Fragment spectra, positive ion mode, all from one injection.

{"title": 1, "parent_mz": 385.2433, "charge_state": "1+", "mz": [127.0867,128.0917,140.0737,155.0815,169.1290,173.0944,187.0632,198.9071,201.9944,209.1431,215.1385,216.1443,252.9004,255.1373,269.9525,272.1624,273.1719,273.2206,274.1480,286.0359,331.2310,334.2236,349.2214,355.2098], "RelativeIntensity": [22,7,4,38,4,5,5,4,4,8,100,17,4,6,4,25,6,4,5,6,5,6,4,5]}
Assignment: C18H33N4O5+; most likely C18H32N4O5 as [M+H]+. No structure assigned. Observed at 2.7 min.
Ranked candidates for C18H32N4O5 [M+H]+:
0.09 CC(C)CC(N)C(=O)NCC(=O)N1CCCC1C(=O)NC(C(=O)O)C(C)C (in silico)
0.07 CCC(C)C(N)C(=O)NCC(=O)N1CCCC1C(=O)NC(C(=O)O)C(C)C (in silico)
0.84 something else
Assigned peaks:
127.0867 C6H11N2O+
155.0815 C7H11N2O2+
215.1385 C10H19N2O3+ (C8H14N2O2 lost)
273.1719 C15H21N4O+ (C3H12O4 lost)

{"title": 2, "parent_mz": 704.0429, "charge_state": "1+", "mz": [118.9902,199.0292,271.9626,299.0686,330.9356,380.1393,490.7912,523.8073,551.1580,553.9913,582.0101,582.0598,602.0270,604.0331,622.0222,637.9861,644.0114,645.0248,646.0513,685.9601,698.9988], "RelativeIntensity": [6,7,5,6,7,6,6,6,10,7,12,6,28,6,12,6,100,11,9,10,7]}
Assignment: Best formula C19H21ClF3N3O20 as [M+H]+; not identified further. Observed at 2.8 min.
Assigned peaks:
118.9902 C4H4ClO2+
602.0270 C19H15F3NO18+ (H7ClN2O2 lost)
644.0114 C18H18ClF3NO19+ (CH4N2O lost)
645.0248 C17H20ClF2N2O20+ (C2H2FN lost)

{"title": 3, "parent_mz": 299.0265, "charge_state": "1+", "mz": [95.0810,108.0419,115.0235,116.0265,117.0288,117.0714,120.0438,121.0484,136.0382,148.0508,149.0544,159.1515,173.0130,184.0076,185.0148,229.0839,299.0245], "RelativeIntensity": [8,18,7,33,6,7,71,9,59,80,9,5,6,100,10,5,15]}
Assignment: C10H11N4O3S2+; most likely C10H10N4O3S2 as [M+H]+. No structure assigned. Observed at 2.9 min.
Ranked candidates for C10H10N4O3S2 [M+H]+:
0.22 Cc1nnc(NS(=O)(=O)c2ccc(NC=O)cc2)s1 (in silico)
0.78 something else
Assigned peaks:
120.0438 C7H6NO+ (C3H5N3O2S2 lost)
136.0382 C5H4N4O+•
148.0508 C7H6N3O+ (C3H5NO2S2 lost)
173.0130 C4H5N4O2S+ (C6H6OS lost)
184.0076 C7H6NO3S+ (C3H5N3S lost)
185.0148 C7H7NO3S+•
299.0245 precursor

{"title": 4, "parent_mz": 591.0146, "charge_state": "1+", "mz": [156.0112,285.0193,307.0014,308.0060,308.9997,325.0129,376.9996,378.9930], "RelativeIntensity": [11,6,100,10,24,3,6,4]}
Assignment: Ion formula C20H18Cl2N8NaO4S2+; adduct and structure open. Observed at 2.9 min.

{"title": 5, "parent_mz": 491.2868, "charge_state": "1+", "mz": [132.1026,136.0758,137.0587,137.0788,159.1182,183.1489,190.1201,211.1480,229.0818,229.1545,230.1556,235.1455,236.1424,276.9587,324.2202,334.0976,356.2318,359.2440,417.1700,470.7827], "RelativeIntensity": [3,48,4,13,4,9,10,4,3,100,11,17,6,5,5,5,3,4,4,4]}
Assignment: C25H39N4O6+; most likely C25H38N4O6 as [M+H]+. No structure assigned. Observed at 3.1 min.
Ranked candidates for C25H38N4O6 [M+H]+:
0.46 tyrosyl-l-valyl-l-prolyl-l-leucine, CC(C)CC(NC(=O)C1CCCN1C(=O)C(NC(=O)C(N)Cc1ccc(O)cc1)C(C)C)C(=O)O
0.09 CCC(C)C(NC(=O)C1CCCN1C(=O)C(NC(=O)C(N)Cc1ccc(O)cc1)C(C)C)C(=O)O (in silico)
0.45 something else
Assigned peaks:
136.0758 C8H10NO+
183.1489 C10H19N2O+
229.1545 C11H21N2O3+
235.1455 C13H19N2O2+

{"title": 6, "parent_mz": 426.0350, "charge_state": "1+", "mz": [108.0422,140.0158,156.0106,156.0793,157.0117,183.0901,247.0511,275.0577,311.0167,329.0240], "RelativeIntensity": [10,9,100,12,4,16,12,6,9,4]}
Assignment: C15H16N5O4S3+; most likely C15H15N5O4S3 as [M+H]+. No structure assigned. Observed at 3.7 min.
Ranked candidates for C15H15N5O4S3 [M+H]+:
0.22 Cc1nnc(NS(=O)(=O)c2ccc(NS(=O)(=O)c3ccc(N)cc3)cc2)s1 (in silico)
0.78 something else
Assigned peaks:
140.0158 C6H6NOS+
156.0106 C4H4N4OS+•
183.0901 C9H13NO3+•
247.0511 C7H11N4O4S+ (C8H5NS2 lost)
311.0167 C12H11N2O4S2+ (C3H5N3S lost)

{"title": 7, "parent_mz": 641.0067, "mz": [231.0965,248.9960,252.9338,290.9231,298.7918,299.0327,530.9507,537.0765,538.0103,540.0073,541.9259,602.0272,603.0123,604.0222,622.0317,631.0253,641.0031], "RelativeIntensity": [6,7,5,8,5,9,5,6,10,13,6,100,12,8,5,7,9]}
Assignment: Unassigned. Observed at 4.4 min.

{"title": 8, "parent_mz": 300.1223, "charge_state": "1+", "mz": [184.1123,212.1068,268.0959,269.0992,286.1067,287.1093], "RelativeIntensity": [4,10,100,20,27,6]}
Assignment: C17H18NO4+; most likely C17H17NO4 as [M+H]+. No structure assigned. Observed at 4.8 min.
Ranked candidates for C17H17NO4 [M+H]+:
0.20 COC(=O)c1cc2cc3c4c(c2oc1=O)CCCN4CCC3 (in silico)
0.80 something else
Assigned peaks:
184.1123 C13H14N+ (C4H4O4 lost)
212.1068 C14H14NO+ (C3H4O3 lost)
268.0959 C16H14NO3+ (CH4O lost)
286.1067 C16H16NO4+ (CH2 lost)

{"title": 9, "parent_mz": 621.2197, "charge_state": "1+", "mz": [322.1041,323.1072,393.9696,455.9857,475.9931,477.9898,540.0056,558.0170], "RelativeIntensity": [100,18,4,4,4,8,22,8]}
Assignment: C34H34N2NaO8+; most likely C17H17NO4 as [2M+Na]+. No structure assigned. This ion alone may not settle the call. Observed at 4.8 min.
Assigned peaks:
322.1041 C17H17NNaO4+

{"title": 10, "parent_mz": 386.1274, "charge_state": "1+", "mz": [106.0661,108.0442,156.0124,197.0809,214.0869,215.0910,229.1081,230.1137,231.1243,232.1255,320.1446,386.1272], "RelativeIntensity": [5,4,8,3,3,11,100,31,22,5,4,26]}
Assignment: C18H20N5O3S+; most likely C18H19N5O3S as [M+H]+. No structure assigned. Observed at 5.0 min.
Ranked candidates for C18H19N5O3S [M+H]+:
0.11 Nc1ccc(S(=O)(=O)Nc2nc3ccccc3nc2N2CCOCC2)cc1
0.89 something else
Assigned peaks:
106.0661 C7H8N+
108.0442 C6H6NO+
156.0124 C6H6NO2S+
229.1081 C12H13N4O+ (C6H7NO2S lost)
231.1243 C12H15N4O+ (C6H5NO2S lost)
386.1272 precursor

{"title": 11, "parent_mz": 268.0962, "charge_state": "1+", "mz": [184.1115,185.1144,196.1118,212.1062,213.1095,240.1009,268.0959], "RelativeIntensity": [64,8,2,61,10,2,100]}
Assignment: Ion formula C16H14NO3+; adduct and structure open. Observed at 5.2 min.
Assigned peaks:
184.1115 C13H14N+ (C3O3 lost)
212.1062 C14H14NO+ (C2O2 lost)
268.0959 precursor

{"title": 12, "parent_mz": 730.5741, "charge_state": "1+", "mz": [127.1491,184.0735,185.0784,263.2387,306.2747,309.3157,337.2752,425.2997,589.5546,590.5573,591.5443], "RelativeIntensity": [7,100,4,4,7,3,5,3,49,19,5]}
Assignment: Ion formula C41H81NO7P+; adduct and structure open. Observed at 6.5 min.
Assigned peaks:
127.1491 C9H19+
184.0735 C5H15NO4P+
337.2752 C21H37O3+
589.5546 C39H73O3+ (C2H8NO4P lost)

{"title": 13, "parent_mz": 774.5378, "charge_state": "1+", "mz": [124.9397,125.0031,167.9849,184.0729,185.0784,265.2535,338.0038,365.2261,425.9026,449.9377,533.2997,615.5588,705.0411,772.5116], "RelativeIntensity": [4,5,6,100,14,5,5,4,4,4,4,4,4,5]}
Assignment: Level 4: C45H77NO7P+. Observed at 6.7 min.
Assigned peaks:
184.0729 C5H15NO4P+
265.2535 C18H33O+

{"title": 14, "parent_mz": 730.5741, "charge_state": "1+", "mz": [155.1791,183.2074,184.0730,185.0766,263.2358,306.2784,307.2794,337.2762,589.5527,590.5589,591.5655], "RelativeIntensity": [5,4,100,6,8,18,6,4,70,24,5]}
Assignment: Ion formula C41H81NO7P+; adduct and structure open. Class: Glycerophospholipids. Observed at 6.9 min.
Assigned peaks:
155.1791 C11H23+
184.0730 C5H15NO4P+
306.2784 C20H36NO+

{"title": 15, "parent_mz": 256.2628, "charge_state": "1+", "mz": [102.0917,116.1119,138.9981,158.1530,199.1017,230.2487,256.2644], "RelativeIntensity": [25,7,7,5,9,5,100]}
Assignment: Ion formula C16H34NO+; adduct and structure open. Observed at 7.2 min.
Ranked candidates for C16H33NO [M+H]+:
0.26 N-(9-methyldecyl)pentanamide, CCCCC(=O)NCCCCCCCCC(C)C
0.13 N-undecylpentanamide, CCCCCCCCCCCNC(=O)CCCC
0.05 Palmitamide, CCCCCCCCCCCCCCCC(N)=O
0.56 something else
Assigned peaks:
102.0917 C5H12NO+ (C11H22 lost)
230.2487 C14H32NO+ (C2H2 lost)
256.2644 precursor

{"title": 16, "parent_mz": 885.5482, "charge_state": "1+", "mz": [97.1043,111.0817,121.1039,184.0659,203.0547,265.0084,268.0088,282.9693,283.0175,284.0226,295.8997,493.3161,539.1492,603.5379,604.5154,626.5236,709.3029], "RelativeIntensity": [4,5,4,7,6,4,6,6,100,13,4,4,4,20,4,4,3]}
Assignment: C45H83NaO13P+; most likely C45H83O13P as [M+Na]+. No structure assigned. Observed at 7.4 min.
Assigned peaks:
203.0547 C8H11O6+
265.0084 C6H11NaO8P+
603.5379 C39H71O4+

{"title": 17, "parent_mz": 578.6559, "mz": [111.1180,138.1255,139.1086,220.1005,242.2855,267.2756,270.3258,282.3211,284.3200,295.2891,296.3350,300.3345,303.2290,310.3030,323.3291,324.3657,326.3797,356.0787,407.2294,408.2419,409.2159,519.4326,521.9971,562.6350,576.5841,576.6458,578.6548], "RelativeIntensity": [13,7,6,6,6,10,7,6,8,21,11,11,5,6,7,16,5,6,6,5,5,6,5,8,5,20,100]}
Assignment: Unknown. Observed at 8.1 min.

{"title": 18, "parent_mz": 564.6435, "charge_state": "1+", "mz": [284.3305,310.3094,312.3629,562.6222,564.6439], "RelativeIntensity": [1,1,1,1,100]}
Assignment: Ion formula C39H82N+; adduct and structure open. Observed at 8.3 min.
Ranked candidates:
0.22 N-methyl-N-octadecylicosan-1-amine, CCCCCCCCCCCCCCCCCCCCN(C)CCCCCCCCCCCCCCCCCC as [M+H]+
0.10 ethyl-methyl-dioctadecylazanium, CCCCCCCCCCCCCCCCCC[N+](C)(CC)CCCCCCCCCCCCCCCCCC as [M]+
0.06 CCCCCCCCCCCCCCCCCCCC[N+](C)(C)CCCCCCCCCCCCCCCCC as [M]+ (in silico)
0.62 something else
Assigned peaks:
284.3305 C19H42N+
312.3629 C21H46N+
564.6439 precursor

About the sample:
Acquired on: maXis
Run type: standard
Method: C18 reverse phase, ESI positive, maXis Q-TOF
Study: 3D Trachymyrmex septentrionalis fungus garden colonized with JKS1884 - deconstruction
